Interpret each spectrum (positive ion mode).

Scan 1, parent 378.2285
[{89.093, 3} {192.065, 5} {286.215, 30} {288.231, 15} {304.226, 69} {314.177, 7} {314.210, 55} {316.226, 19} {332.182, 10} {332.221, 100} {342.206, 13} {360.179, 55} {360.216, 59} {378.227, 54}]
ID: Ion C21H32NO5+, likely [M+H]+ of C21H31NO5; structure open. Confidence 0.88. Observed at 50.6 min.
Peak formulas, by exact mass: 192.065 C10H10NO3+; 286.215 C19H28NO+ (loss of C2H4O4); 288.231 C19H30NO+ (loss of C2H2O4); 304.226 C19H30NO2+ (loss of C2H2O3); 314.177 C19H24NO3+ (loss of C2H8O2); 314.210 C20H28NO2+ (loss of CH2O2 + H2O); 316.226 C20H30NO2+ (loss of CH2O3); 332.182 C19H26NO4+ (loss of C2H6O); 332.221 C20H30NO3+ (loss of CH2O2); 342.206 C21H28NO3+ (loss of 2 H2O); 360.216 C21H30NO4+ (loss of H2O); 378.227 C21H32NO5+ precursor

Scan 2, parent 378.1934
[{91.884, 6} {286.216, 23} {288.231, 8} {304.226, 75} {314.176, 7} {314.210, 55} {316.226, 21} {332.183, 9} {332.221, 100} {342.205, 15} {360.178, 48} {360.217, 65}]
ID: Unknown. Observed at 50.6 min.

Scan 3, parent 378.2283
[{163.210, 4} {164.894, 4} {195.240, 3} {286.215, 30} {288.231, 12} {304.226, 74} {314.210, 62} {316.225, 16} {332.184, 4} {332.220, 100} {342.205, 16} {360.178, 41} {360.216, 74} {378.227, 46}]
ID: Ion C21H32NO5+, likely [M+H]+ of C21H31NO5; structure open. Confidence 0.89. Observed at 50.6 min.
Peak formulas, by exact mass: 286.215 C19H28NO+ (loss of C2H4O4); 288.231 C19H30NO+ (loss of C2H2O4); 304.226 C19H30NO2+ (loss of C2H2O3); 314.210 C20H28NO2+ (loss of CH2O2 + H2O); 316.225 C20H30NO2+ (loss of CH2O3); 332.184 C19H26NO4+ (loss of C2H6O); 332.220 C20H30NO3+ (loss of CH2O2); 342.205 C21H28NO3+ (loss of 2 H2O); 360.216 C21H30NO4+ (loss of H2O); 378.227 C21H32NO5+ precursor

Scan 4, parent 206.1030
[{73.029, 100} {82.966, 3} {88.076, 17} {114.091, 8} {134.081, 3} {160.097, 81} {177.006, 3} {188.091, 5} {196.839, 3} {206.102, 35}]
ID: Ion C8H16NO5+, likely [M+H]+ of C8H15NO5; structure open. Class: Carboxylic acids and derivatives. Confidence 0.89. Observed at 50.6 min.
Peak formulas, by exact mass: 73.029 C3H5O2+; 88.076 C4H10NO+; 114.091 C6H12NO+ (loss of C2H4O4); 160.097 C7H14NO3+ (loss of CH2O2); 188.091 C8H14NO4+ (loss of H2O); 206.102 C8H16NO5+ precursor
Candidates for C8H15NO5 [M+H]+, with the chance of each: O=COCCN(CCO)CCOC=O (in silico) (12%); none of these (88%)

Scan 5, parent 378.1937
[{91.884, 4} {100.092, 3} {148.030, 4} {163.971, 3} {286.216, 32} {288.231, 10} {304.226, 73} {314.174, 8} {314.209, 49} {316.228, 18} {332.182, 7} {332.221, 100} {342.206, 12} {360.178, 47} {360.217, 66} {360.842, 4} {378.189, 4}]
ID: Not annotated. Observed at 50.6 min.

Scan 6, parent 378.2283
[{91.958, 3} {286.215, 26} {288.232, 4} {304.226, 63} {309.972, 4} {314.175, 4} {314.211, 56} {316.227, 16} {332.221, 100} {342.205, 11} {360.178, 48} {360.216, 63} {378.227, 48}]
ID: Ion C21H32NO5+, likely [M+H]+ of C21H31NO5; structure open. Confidence 0.89. Observed at 50.6 min.
Peak formulas, by exact mass: 286.215 C19H28NO+ (loss of C2H4O4); 288.232 C19H30NO+ (loss of C2H2O4); 304.226 C19H30NO2+ (loss of C2H2O3); 314.175 C19H24NO3+ (loss of C2H8O2); 314.211 C20H28NO2+ (loss of CH2O2 + H2O); 316.227 C20H30NO2+ (loss of CH2O3); 332.221 C20H30NO3+ (loss of CH2O2); 342.205 C21H28NO3+ (loss of 2 H2O); 360.216 C21H30NO4+ (loss of H2O); 378.227 C21H32NO5+ precursor

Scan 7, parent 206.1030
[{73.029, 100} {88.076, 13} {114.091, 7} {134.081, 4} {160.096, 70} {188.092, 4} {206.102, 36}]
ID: Ion C8H16NO5+, likely [M+H]+ of C8H15NO5; structure open. Class: Carboxylic acids and derivatives. Confidence 0.89. Observed at 50.6 min.
Peak formulas, by exact mass: 73.029 C3H5O2+; 88.076 C4H10NO+; 114.091 C6H12NO+ (loss of C2H4O4); 134.081 C5H12NO3+ (loss of C3H4O2); 160.096 C7H14NO3+ (loss of CH2O2); 188.092 C8H14NO4+ (loss of H2O); 206.102 C8H16NO5+ precursor
Candidates for C8H15NO5 [M+H]+, with the chance of each: O=COCCN(CCO)CCOC=O (in silico) (12%); none of these (88%)

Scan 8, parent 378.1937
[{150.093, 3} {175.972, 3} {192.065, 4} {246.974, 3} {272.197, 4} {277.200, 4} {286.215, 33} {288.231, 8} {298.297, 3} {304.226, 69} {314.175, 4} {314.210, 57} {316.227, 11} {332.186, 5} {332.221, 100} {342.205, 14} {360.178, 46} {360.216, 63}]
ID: No confident match or formula. Observed at 50.6 min.

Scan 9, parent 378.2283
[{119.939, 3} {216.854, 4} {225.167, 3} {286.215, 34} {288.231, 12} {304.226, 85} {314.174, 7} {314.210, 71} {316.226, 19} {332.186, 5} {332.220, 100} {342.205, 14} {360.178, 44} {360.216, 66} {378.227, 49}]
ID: Ion C21H32NO5+, likely [M+H]+ of C21H31NO5; structure open. Confidence 0.89. Observed at 50.7 min.
Peak formulas, by exact mass: 286.215 C19H28NO+ (loss of C2H4O4); 288.231 C19H30NO+ (loss of C2H2O4); 304.226 C19H30NO2+ (loss of C2H2O3); 314.174 C19H24NO3+ (loss of C2H8O2); 314.210 C20H28NO2+ (loss of CH2O2 + H2O); 316.226 C20H30NO2+ (loss of CH2O3); 332.186 C19H26NO4+ (loss of C2H6O); 332.220 C20H30NO3+ (loss of CH2O2); 342.205 C21H28NO3+ (loss of 2 H2O); 360.216 C21H30NO4+ (loss of H2O); 378.227 C21H32NO5+ precursor

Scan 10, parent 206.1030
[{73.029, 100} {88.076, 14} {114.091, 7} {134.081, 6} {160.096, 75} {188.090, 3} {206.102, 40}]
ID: Ion C8H16NO5+, likely [M+H]+ of C8H15NO5; structure open. Class: Carboxylic acids and derivatives. Confidence 0.89. Observed at 50.7 min.
Peak formulas, by exact mass: 73.029 C3H5O2+; 88.076 C4H10NO+; 114.091 C6H12NO+ (loss of C2H4O4); 134.081 C5H12NO3+ (loss of C3H4O2); 160.096 C7H14NO3+ (loss of CH2O2); 206.102 C8H16NO5+ precursor
Candidates for C8H15NO5 [M+H]+, with the chance of each: O=COCCN(CCO)CCOC=O (in silico) (12%); none of these (88%)

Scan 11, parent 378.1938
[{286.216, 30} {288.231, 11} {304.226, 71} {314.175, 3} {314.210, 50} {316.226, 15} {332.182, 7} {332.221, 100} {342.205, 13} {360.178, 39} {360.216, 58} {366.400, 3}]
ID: No confident match or formula. Observed at 50.7 min.

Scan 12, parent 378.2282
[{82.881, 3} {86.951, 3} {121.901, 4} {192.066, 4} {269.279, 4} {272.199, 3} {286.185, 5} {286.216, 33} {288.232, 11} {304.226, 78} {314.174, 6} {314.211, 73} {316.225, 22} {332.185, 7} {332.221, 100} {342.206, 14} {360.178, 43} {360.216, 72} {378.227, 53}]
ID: Ion C21H32NO5+, likely [M+H]+ of C21H31NO5; structure open. Confidence 0.88. Observed at 50.7 min.
Peak formulas, by exact mass: 192.066 C10H10NO3+; 286.216 C19H28NO+ (loss of C2H4O4); 288.232 C19H30NO+ (loss of C2H2O4); 304.226 C19H30NO2+ (loss of C2H2O3); 314.174 C19H24NO3+ (loss of C2H8O2); 314.211 C20H28NO2+ (loss of CH2O2 + H2O); 316.225 C20H30NO2+ (loss of CH2O3); 332.185 C19H26NO4+ (loss of C2H6O); 332.221 C20H30NO3+ (loss of CH2O2); 342.206 C21H28NO3+ (loss of 2 H2O); 360.216 C21H30NO4+ (loss of H2O); 378.227 C21H32NO5+ precursor

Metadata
Organism or sample type: Streptomyces coelicolor
MS platform: Diones UltiMate 3000
Preparation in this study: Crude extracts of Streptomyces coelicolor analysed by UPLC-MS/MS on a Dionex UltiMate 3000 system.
Dataset: Streptomyces data August 2019
